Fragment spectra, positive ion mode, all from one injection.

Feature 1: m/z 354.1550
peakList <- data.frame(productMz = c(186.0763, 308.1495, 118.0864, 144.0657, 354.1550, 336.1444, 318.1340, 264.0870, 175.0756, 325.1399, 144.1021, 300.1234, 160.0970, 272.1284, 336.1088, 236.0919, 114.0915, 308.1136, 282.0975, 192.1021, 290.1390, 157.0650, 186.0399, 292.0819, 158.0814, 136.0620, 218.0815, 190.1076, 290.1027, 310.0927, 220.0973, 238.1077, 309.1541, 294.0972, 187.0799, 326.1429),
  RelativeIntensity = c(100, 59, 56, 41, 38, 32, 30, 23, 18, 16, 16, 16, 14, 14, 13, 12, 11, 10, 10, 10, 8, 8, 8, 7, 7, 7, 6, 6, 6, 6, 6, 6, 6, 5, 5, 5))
Likely formula C17H23NO7 ([M+H]+, ion C17H24NO7+). Class: Carboxylic acids and derivatives. Elutes at 2.5 min.
Peaks:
  m/z 354.1550 precursor
  m/z 336.1444 C17H22NO6+ loss of H2O
  m/z 318.1340 C17H20NO5+ loss of 2 H2O
  m/z 310.0927 C14H16NO7+ loss of C3H8
  m/z 308.1495 C16H22NO5+ loss of CH2O2
  m/z 308.1136 C15H18NO6+ loss of C2H6O
  m/z 300.1234 C17H18NO4+ loss of 3 H2O
  m/z 294.0972 C14H16NO6+ loss of C3H8O
  m/z 292.0819 C14H14NO6+ loss of C3H10O
  m/z 290.1390 C16H20NO4+ loss of CH2O2 + H2O
  m/z 290.1027 C15H16NO5+ loss of C2H8O2
  m/z 282.0975 C13H16NO6+ loss of C4H8O
  m/z 272.1284 C16H18NO3+ loss of CH6O4
  m/z 264.0870 C13H14NO5+ loss of C4H10O2
  m/z 238.1077 C12H16NO4+
  m/z 236.0919 C12H14NO4+
  m/z 220.0973 C12H14NO3+
  m/z 218.0815 C12H12NO3+
  m/z 192.1021 C11H14NO2+
  m/z 190.1076 C8H16NO4+
  m/z 186.0763 C8H12NO4+
  m/z 186.0399 C7H8NO5+
  m/z 175.0756 C11H11O2+
  m/z 160.0970 C7H14NO3+
  m/z 158.0814 C7H12NO3+
  m/z 157.0650 C11H9O+
  m/z 144.1021 C7H14NO2+
  m/z 144.0657 C6H10NO3+
  m/z 118.0864 C5H12NO2+
  m/z 114.0915 C6H12NO+

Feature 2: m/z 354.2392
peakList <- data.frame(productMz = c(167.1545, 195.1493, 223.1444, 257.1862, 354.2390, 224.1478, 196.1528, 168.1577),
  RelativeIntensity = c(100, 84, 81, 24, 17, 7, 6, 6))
Likely formula C18H31N3O4 ([M+H]+, ion C18H32N3O4+). Class: Carboxylic acids and derivatives. Elutes at 2.7 min.
Peaks:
  m/z 354.2390 precursor
  m/z 257.1862 C13H25N2O3+ loss of C5H7NO
  m/z 223.1444 C12H19N2O2+
  m/z 195.1493 C11H19N2O+
  m/z 167.1545 C10H19N2+

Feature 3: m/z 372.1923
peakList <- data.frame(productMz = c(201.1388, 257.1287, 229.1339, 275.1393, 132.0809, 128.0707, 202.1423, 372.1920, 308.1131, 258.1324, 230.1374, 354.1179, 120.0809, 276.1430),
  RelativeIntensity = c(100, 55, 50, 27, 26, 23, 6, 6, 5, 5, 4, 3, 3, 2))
Likely formula C20H25N3O4 ([M+H]+, ion C20H26N3O4+). Class: Carboxylic acids and derivatives. Elutes at 2.8 min.
Peaks:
  m/z 372.1920 precursor
  m/z 275.1393 C15H19N2O3+ loss of C5H7NO
  m/z 257.1287 C15H17N2O2+
  m/z 229.1339 C14H17N2O+
  m/z 201.1388 C13H17N2+
  m/z 132.0809 C9H10N+
  m/z 128.0707 C6H10NO2+

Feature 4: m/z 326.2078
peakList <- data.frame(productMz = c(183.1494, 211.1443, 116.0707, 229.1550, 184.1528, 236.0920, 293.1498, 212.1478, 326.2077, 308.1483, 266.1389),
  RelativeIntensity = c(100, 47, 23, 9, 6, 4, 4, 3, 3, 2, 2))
Likely formula C16H27N3O4 ([M+H]+, ion C16H28N3O4+). Elutes at 2.5 min.
Chance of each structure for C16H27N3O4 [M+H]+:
  Pro-Ile-Pro, CCC(C)C(NC(=O)C1CCCN1)C(=O)N1CCCC1C(=O)O: 0.47
  Pro-Leu-Pro, CC(C)CC(NC(=O)C1CCCN1)C(=O)N1CCCC1C(=O)O: 0.14
  none of these: 0.39
Peaks:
  m/z 326.2077 precursor
  m/z 229.1550 C11H21N2O3+ loss of C5H7NO
  m/z 211.1443 C11H19N2O2+
  m/z 183.1494 C10H19N2O+
  m/z 116.0707 C5H10NO2+

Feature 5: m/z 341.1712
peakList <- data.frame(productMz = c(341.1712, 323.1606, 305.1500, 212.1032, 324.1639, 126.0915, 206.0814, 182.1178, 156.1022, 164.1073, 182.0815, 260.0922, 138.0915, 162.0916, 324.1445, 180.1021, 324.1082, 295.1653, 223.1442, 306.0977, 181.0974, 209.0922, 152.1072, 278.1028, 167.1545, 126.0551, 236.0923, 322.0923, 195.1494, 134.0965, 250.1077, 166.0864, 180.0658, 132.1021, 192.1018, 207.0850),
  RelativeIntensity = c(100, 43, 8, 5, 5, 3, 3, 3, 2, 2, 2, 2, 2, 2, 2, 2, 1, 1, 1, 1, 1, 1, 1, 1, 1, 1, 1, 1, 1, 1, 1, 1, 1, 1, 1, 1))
Likely formula C16H24N2O6 ([M+H]+, ion C16H25N2O6+). Elutes at 2.3 min.
Peaks:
  m/z 341.1712 precursor
  m/z 324.1445 C16H22NO6+ loss of NH3
  m/z 323.1606 C16H23N2O5+ loss of H2O
  m/z 305.1500 C16H21N2O4+ loss of 2 H2O
  m/z 260.0922 C14H14NO4+ loss of C2H11NO2
  m/z 206.0814 C11H12NO3+
  m/z 182.1178 C10H16NO2+
  m/z 182.0815 C9H12NO3+
  m/z 164.1073 C10H14NO+
  m/z 162.0916 C10H12NO+
  m/z 156.1022 C8H14NO2+
  m/z 138.0915 C8H12NO+
  m/z 126.0915 C7H12NO+

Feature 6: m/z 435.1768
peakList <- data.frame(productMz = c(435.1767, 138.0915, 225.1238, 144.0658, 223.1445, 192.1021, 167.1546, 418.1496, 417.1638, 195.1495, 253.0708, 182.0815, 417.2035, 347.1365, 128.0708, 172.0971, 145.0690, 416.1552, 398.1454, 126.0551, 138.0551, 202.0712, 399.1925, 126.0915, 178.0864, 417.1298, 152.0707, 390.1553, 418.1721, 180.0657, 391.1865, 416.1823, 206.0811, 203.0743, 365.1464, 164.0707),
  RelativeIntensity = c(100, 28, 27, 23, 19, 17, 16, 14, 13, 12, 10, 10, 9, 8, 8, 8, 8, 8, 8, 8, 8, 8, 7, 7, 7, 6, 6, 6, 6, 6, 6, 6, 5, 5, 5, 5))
Ion formula probably C21H27N2O8+. Elutes at 2.6 min.
Peaks:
  m/z 435.1767 precursor
  m/z 418.1496 C21H24NO8+ loss of NH3
  m/z 391.1865 C20H27N2O6+ loss of CO2
  m/z 390.1553 C20H24NO7+ loss of CH3NO
  m/z 365.1464 C18H23NO7+•
  m/z 347.1365 C18H21NO6+•
  m/z 253.0708 C12H13O6+
  m/z 225.1238 C11H17N2O3+
  m/z 223.1445 C12H19N2O2+
  m/z 206.0811 C11H12NO3+
  m/z 202.0712 C8H12NO5+
  m/z 195.1495 C11H19N2O+
  m/z 192.1021 C11H14NO2+
  m/z 182.0815 C9H12NO3+
  m/z 180.0657 C9H10NO3+
  m/z 178.0864 C10H12NO2+
  m/z 172.0971 C8H14NO3+
  m/z 167.1546 C10H19N2+
  m/z 164.0707 C9H10NO2+
  m/z 152.0707 C8H10NO2+
  m/z 144.0658 C6H10NO3+
  m/z 138.0915 C8H12NO+
  m/z 138.0551 C7H8NO2+
  m/z 128.0708 C6H10NO2+
  m/z 126.0915 C7H12NO+

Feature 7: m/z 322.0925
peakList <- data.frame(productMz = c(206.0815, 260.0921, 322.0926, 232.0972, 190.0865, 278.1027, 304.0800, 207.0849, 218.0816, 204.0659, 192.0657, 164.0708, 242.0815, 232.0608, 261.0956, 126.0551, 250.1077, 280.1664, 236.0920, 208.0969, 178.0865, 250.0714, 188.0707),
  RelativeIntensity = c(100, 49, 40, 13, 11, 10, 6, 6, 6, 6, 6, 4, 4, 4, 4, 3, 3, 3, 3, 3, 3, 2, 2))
The ion is C15H16NO7+. Elutes at 2.7 min.
Peaks:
  m/z 322.0926 precursor
  m/z 278.1027 C14H16NO5+ loss of CO2
  m/z 260.0921 C14H14NO4+ loss of CH2O3
  m/z 242.0815 C14H12NO3+ loss of CH4O4
  m/z 232.0972 C13H14NO3+ loss of C2H2O4
  m/z 218.0816 C12H12NO3+
  m/z 206.0815 C11H12NO3+
  m/z 204.0659 C11H10NO3+
  m/z 192.0657 C10H10NO3+
  m/z 190.0865 C11H12NO2+
  m/z 164.0708 C9H10NO2+

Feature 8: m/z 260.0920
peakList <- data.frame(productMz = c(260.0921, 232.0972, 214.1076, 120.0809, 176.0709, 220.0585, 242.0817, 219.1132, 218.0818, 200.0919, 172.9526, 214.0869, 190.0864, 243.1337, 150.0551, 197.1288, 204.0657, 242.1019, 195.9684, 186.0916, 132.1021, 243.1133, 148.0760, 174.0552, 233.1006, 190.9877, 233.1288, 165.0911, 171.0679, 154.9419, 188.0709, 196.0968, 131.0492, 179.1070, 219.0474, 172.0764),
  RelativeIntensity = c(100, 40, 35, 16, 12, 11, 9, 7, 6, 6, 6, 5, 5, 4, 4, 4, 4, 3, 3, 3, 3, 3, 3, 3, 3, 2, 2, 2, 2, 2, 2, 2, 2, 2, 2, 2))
The ion is C14H14NO4+. Elutes at 2.3 min.
Peaks:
  m/z 260.0921 precursor
  m/z 242.0817 C14H12NO3+ loss of H2O
  m/z 232.0972 C13H14NO3+ loss of CO
  m/z 218.0818 C12H12NO3+ loss of C2H2O
  m/z 214.0869 C13H12NO2+ loss of CH2O2
  m/z 204.0657 C11H10NO3+ loss of C3H4O
  m/z 190.0864 C11H12NO2+ loss of C3H2O2
  m/z 188.0709 C11H10NO2+ loss of C3H4O2
  m/z 186.0916 C12H12NO+ loss of C2H2O3
  m/z 176.0709 C10H10NO2+ loss of C4H4O2
  m/z 174.0552 C10H8NO2+ loss of C4H6O2
  m/z 172.0764 C11H10NO+ loss of C3H4O3
  m/z 150.0551 C8H8NO2+
  m/z 148.0760 C9H10NO+
  m/z 131.0492 C9H7O+
  m/z 120.0809 C8H10N+

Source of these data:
Species: Herbiconiux sp. YR403
MS platform: Q Exactive
Study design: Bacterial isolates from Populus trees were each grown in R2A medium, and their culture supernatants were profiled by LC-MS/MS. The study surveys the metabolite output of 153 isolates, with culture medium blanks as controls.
Sample: material: culture supernatant; medium: R2A; strain: Herbiconiux sp. YR403; extract: methanol-water (1:1); method: C18 reverse phase, positive mode, Q Exactive
Dataset: Populus trees 153 microbial isolates
